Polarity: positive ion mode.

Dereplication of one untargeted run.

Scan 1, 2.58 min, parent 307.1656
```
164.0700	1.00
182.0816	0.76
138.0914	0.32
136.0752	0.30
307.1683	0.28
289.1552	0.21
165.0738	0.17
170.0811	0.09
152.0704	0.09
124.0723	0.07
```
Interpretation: The ion is C16H23N2O4+. (p = 0.99).
Peaks:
m/z 136.0752 C8H10NO+
m/z 138.0914 C8H12NO+
m/z 152.0704 C8H10NO2+
m/z 164.0700 C9H10NO2+
m/z 170.0811 C8H12NO3+
m/z 182.0816 C9H12NO3+
m/z 289.1552 C16H21N2O3+ (loss of H2O)

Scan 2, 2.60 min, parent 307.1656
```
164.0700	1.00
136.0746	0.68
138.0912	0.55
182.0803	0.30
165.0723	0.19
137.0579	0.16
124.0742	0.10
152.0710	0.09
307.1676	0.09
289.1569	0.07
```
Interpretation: The ion is C16H23N2O4+. (p = 0.99).
Peaks:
m/z 136.0746 C8H10NO+
m/z 138.0912 C8H12NO+
m/z 152.0710 C8H10NO2+
m/z 164.0700 C9H10NO2+
m/z 182.0803 C9H12NO3+
m/z 307.1676 C16H23N2O4+ (precursor)

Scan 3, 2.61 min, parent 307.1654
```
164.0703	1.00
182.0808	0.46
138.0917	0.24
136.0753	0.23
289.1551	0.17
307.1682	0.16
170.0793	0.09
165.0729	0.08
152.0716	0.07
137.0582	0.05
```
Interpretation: The ion is C16H23N2O4+. (p = 0.99).
Peaks:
m/z 136.0753 C8H10NO+
m/z 138.0917 C8H12NO+
m/z 164.0703 C9H10NO2+
m/z 182.0808 C9H12NO3+
m/z 289.1551 C16H21N2O3+ (loss of H2O)
m/z 307.1682 C16H23N2O4+ (precursor)

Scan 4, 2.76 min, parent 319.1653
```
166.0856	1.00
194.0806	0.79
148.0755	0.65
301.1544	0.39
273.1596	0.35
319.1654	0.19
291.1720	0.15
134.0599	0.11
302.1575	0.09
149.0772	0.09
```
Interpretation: Likely formula C17H22N2O4 ([M+H]+, ion C17H23N2O4+). (p = 0.95).
Peaks:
m/z 134.0599 C8H8NO+
m/z 148.0755 C9H10NO+
m/z 166.0856 C9H12NO2+
m/z 194.0806 C10H12NO3+
m/z 273.1596 C16H21N2O2+ (loss of CH2O2)
m/z 301.1544 C17H21N2O3+ (loss of H2O)
m/z 319.1654 C17H23N2O4+ (precursor)

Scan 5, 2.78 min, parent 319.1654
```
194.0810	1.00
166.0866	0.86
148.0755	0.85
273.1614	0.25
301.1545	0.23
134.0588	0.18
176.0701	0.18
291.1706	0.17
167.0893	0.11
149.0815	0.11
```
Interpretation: Likely formula C17H22N2O4 ([M+H]+, ion C17H23N2O4+). (p = 0.94).
Peaks:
m/z 134.0588 C8H8NO+
m/z 148.0755 C9H10NO+
m/z 166.0866 C9H12NO2+
m/z 176.0701 C10H10NO2+
m/z 194.0810 C10H12NO3+
m/z 291.1706 C16H23N2O3+ (loss of CO)
m/z 301.1545 C17H21N2O3+ (loss of H2O)

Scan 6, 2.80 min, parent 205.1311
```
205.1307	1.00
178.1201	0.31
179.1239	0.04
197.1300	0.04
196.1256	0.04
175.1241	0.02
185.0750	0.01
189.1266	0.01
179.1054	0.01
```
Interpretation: The ion is C10H18N2NaO+. (p = 0.94).
Peaks:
m/z 178.1201 C9H17NNaO+ (loss of HCN)
m/z 205.1307 C10H18N2NaO+ (precursor)

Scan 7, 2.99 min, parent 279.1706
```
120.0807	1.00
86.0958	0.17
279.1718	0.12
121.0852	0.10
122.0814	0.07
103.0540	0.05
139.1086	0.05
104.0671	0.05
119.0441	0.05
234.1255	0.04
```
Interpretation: [M+H]+ of C15H22N2O3: H-Ile-Phe, CCC(C)C(N)C(=O)NC(Cc1ccccc1)C(=O)O, or an isomer much like it. Class: Carboxylic acids and derivatives. (p = 0.91).
Peaks:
m/z 86.0958 C5H12N+
m/z 103.0540 C8H7+
m/z 119.0441 C3H7N2O3+
m/z 120.0807 C8H10N+
m/z 122.0814 C4H12NO3+
m/z 279.1718 C15H23N2O3+ (precursor)
Chance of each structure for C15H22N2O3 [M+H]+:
H-Phe-Leu-OH, CC(C)CC(NC(=O)C(N)Cc1ccccc1)C(=O)O 13%
H-Ile-Phe, CCC(C)C(N)C(=O)NC(Cc1ccccc1)C(=O)O 4%
Phenylalanylisoleucine, CCC(C)C(NC(=O)C(N)Cc1ccccc1)C(=O)O 4%
not listed 79%

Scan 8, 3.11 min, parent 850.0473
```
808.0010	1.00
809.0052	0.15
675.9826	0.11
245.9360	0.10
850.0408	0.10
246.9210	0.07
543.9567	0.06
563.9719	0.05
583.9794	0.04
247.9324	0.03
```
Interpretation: Unknown.

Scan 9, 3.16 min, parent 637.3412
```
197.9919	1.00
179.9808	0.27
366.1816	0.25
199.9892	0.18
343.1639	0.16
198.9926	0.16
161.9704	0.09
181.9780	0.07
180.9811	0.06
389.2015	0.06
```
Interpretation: No annotation.

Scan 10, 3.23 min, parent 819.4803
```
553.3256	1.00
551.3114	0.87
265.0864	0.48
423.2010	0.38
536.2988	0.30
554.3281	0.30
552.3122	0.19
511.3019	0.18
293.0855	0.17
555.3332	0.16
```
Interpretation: No confident match or formula.

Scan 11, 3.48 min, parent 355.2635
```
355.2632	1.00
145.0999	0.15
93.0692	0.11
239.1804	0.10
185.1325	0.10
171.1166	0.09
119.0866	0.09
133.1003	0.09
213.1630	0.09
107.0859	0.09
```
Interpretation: The ion is C24H35O2+. May be an in-source fragment. (p = 0.98).
Peaks:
m/z 93.0692 C7H9+
m/z 107.0859 C8H11+
m/z 133.1003 C10H13+
m/z 145.0999 C11H13+
m/z 171.1166 C13H15+
m/z 185.1325 C14H17+
m/z 213.1630 C16H21+
m/z 355.2632 C24H35O2+ (precursor)

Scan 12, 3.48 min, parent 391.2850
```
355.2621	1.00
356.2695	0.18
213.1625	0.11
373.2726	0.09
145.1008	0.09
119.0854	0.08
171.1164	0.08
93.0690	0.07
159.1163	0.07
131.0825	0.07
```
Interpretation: The ion is C24H39O4+. Class: Steroids and steroid derivatives. (p = 1.00).
Peaks:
m/z 93.0690 C7H9+
m/z 119.0854 C9H11+
m/z 145.1008 C11H13+
m/z 159.1163 C12H15+
m/z 171.1164 C13H15+
m/z 213.1625 C16H21+
m/z 355.2621 C24H35O2+ (loss of 2 H2O)
m/z 356.2695 C24H36O2+•
m/z 373.2726 C24H37O3+ (loss of H2O)

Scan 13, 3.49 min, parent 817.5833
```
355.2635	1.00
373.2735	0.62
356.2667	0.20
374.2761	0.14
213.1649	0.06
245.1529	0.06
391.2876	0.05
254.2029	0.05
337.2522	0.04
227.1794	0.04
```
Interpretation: The ion is C48H81O10+. Class: Steroids and steroid derivatives. (p = 1.00).
Peaks:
m/z 245.1529 C16H21O2+
m/z 337.2522 C24H33O+
m/z 355.2635 C24H35O2+
m/z 373.2735 C24H37O3+
Chance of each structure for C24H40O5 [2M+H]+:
cholic acid, CC(CCC(=O)O)C1CCC2C3C(O)CC4CC(O)CCC4(C)C3CC(O)C12C 30%
not listed 70%

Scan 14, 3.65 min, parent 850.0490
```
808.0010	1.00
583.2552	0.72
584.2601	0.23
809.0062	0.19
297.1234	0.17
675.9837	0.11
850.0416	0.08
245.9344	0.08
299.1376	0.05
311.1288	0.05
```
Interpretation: No annotation.

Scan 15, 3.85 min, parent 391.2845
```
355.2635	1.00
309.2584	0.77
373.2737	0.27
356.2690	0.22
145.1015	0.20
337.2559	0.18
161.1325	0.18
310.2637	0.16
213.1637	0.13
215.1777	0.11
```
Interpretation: Level 3: C24H38O4 | [M+H]+ | 12-Ketolithocholic acid or isomer | CC(CCC(=O)O)C1CCC2C3CCC4CC(O)CCC4(C)C3CC(=O)C12C. Compound class: Lipids and lipid-like molecules / Steroids and steroid derivatives.
Peaks:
m/z 145.1015 C11H13+
m/z 161.1325 C12H17+
m/z 213.1637 C16H21+
m/z 309.2584 C23H33+ (loss of CH6O4)
m/z 355.2635 C24H35O2+ (loss of 2 H2O)
m/z 373.2737 C24H37O3+ (loss of H2O)

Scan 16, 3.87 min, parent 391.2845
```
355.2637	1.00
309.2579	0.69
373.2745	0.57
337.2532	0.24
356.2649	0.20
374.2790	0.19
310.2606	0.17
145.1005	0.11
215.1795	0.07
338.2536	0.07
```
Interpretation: [M+H]+, C24H38O4, OC1CCC2(C)C(CCC3C2CC(=O)C2(C)C(C(C)CCC(=O)O)CCC32)C1, 12-Ketolithocholic acid [level 2] A positional isomer or stereoisomer could give the same spectrum. (Lipids and lipid-like molecules > Steroids and steroid derivatives).
Peaks:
m/z 145.1005 C11H13+
m/z 215.1795 C16H23+
m/z 309.2579 C23H33+ (loss of CH6O4)
m/z 337.2532 C24H33O+ (loss of 3 H2O)
m/z 355.2637 C24H35O2+ (loss of 2 H2O)
m/z 373.2745 C24H37O3+ (loss of H2O)

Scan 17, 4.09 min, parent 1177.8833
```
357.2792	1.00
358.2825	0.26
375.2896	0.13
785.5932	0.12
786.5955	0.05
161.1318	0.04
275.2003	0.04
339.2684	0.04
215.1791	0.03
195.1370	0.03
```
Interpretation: Not annotated.

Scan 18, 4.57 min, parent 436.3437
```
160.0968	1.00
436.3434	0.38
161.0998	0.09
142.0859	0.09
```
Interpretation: The ion is C26H46NO4+. (p = 0.99).
Peaks:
m/z 142.0859 C7H12NO2+
m/z 160.0968 C7H14NO3+
m/z 436.3434 C26H46NO4+ (precursor)

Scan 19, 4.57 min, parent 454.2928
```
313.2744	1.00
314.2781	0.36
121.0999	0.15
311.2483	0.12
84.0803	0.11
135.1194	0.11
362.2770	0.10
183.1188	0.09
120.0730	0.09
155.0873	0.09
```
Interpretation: Lipid: LPE 16:0 (C21H44NO7P, [M+H]+).
Peaks:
m/z 84.0803 C5H10N+
m/z 121.0999 C9H13+
m/z 313.2744 C19H37O3+

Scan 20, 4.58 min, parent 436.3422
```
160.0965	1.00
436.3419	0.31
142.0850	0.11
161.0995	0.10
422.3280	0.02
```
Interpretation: The ion is C26H46NO4+. (p = 0.99).
Peaks:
m/z 142.0850 C7H12NO2+
m/z 160.0965 C7H14NO3+
m/z 436.3419 C26H46NO4+ (precursor)

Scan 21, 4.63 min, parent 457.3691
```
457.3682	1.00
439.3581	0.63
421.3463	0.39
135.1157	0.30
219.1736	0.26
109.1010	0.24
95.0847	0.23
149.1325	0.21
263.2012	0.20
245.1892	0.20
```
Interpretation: Likely formula C30H48O3 ([M+H]+, ion C30H49O3+). (p = 0.94).
Peaks:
m/z 95.0847 C7H11+
m/z 109.1010 C8H13+
m/z 135.1157 C10H15+
m/z 149.1325 C11H17+
m/z 219.1736 C15H23O+
m/z 245.1892 C17H25O+
m/z 421.3463 C30H45O+ (loss of 2 H2O)
m/z 439.3581 C30H47O2+ (loss of H2O)
m/z 457.3682 C30H49O3+ (precursor)

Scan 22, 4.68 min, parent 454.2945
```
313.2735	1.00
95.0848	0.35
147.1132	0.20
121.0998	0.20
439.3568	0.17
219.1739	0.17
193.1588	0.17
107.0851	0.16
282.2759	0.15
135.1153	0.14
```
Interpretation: Level 3: LPE 16:0 | C21H44NO7P | [M+H]+.
Peaks:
m/z 95.0848 C7H11+
m/z 107.0851 C8H11+
m/z 193.1588 C13H21O+
m/z 219.1739 C15H23O+
m/z 313.2735 C19H37O3+

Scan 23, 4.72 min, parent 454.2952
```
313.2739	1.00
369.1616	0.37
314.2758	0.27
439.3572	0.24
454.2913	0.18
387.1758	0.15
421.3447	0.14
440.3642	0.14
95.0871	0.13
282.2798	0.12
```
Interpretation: LPE 16:0, C21H44NO7P, [M+H]+; lysophosphatidylethanolamine by its class-specific fragments. Branching and the place of the chain on the backbone are not determined.
Peaks:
m/z 282.2798 C18H36NO+
m/z 313.2739 C19H37O3+
m/z 454.2913 C21H45NO7P+ (precursor)

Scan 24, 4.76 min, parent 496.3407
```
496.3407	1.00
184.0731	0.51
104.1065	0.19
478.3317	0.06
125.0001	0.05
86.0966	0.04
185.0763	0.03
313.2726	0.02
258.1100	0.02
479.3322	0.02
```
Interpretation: Lipid: LPC 16:0 (C24H50NO7P, [M+H]+). Branching and the place of the chain on the backbone are not determined.
Peaks:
m/z 86.0966 C5H12N+
m/z 104.1065 C5H14NO+
m/z 125.0001 C2H6O4P+
m/z 184.0731 C5H15NO4P+
m/z 313.2726 C19H37O3+
m/z 496.3407 C24H51NO7P+ (precursor)

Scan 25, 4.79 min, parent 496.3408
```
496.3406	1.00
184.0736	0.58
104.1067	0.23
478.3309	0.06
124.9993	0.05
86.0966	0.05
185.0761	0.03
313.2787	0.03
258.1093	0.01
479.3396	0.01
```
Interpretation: LPC 16:0, C24H50NO7P, [M+H]+; lysophosphatidylcholine by its class-specific fragments. The spectrum gives chain length, not branching or attachment site.
Peaks:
m/z 86.0966 C5H12N+
m/z 104.1067 C5H14NO+
m/z 124.9993 C2H6O4P+
m/z 184.0736 C5H15NO4P+
m/z 496.3406 C24H51NO7P+ (precursor)

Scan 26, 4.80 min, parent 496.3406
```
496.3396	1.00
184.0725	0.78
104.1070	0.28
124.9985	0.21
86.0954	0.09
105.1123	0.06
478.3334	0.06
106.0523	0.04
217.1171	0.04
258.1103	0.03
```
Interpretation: Lipid: LPC 16:0 (C24H50NO7P, [M+H]+).
Peaks:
m/z 86.0954 C5H12N+
m/z 104.1070 C5H14NO+
m/z 184.0725 C5H15NO4P+
m/z 258.1103 C8H21NO6P+
m/z 496.3396 C24H51NO7P+ (precursor)

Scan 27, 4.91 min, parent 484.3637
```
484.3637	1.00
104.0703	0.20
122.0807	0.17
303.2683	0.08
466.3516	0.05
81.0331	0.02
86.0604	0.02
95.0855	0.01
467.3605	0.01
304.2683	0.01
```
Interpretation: Tentative composition C27H50NO6+. (p = 0.62).
Peaks:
m/z 81.0331 C5H5O+
m/z 86.0604 C4H8NO+
m/z 95.0855 C7H11+
m/z 104.0703 C4H10NO2+
m/z 122.0807 C4H12NO3+
m/z 303.2683 C21H35O+
m/z 466.3516 C27H48NO5+ (loss of H2O)
m/z 484.3637 C27H50NO6+ (precursor)

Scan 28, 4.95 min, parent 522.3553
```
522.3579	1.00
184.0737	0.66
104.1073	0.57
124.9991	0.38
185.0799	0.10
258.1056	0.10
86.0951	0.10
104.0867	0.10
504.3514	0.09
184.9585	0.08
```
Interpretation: lysophosphatidylcholine; LPC 18:1; C26H52NO7P; [M+H]+.
Peaks:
m/z 104.1073 C5H14NO+
m/z 124.9991 C2H6O4P+
m/z 184.0737 C5H15NO4P+
m/z 522.3579 C26H53NO7P+ (precursor)

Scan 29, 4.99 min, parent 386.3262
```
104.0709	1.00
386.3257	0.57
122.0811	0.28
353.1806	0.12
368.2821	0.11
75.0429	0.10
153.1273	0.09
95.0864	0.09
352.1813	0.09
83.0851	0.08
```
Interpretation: The ion is C22H44NO4+. (p = 0.94).
Peaks:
m/z 75.0429 C3H7O2+
m/z 83.0851 C6H11+
m/z 104.0709 C4H10NO2+
m/z 122.0811 C4H12NO3+
m/z 153.1273 C10H17O+
m/z 386.3257 C22H44NO4+ (precursor)

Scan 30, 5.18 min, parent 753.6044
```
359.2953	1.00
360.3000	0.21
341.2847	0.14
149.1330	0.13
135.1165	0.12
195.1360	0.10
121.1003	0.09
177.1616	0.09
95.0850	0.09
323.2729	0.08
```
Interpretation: The ion is C48H81O6+. Class: Steroids and steroid derivatives. (p = 1.00).
Peaks:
m/z 95.0850 C7H11+
m/z 121.1003 C9H13+
m/z 135.1165 C10H15+
m/z 149.1330 C11H17+
m/z 323.2729 C24H35+
m/z 359.2953 C24H39O2+
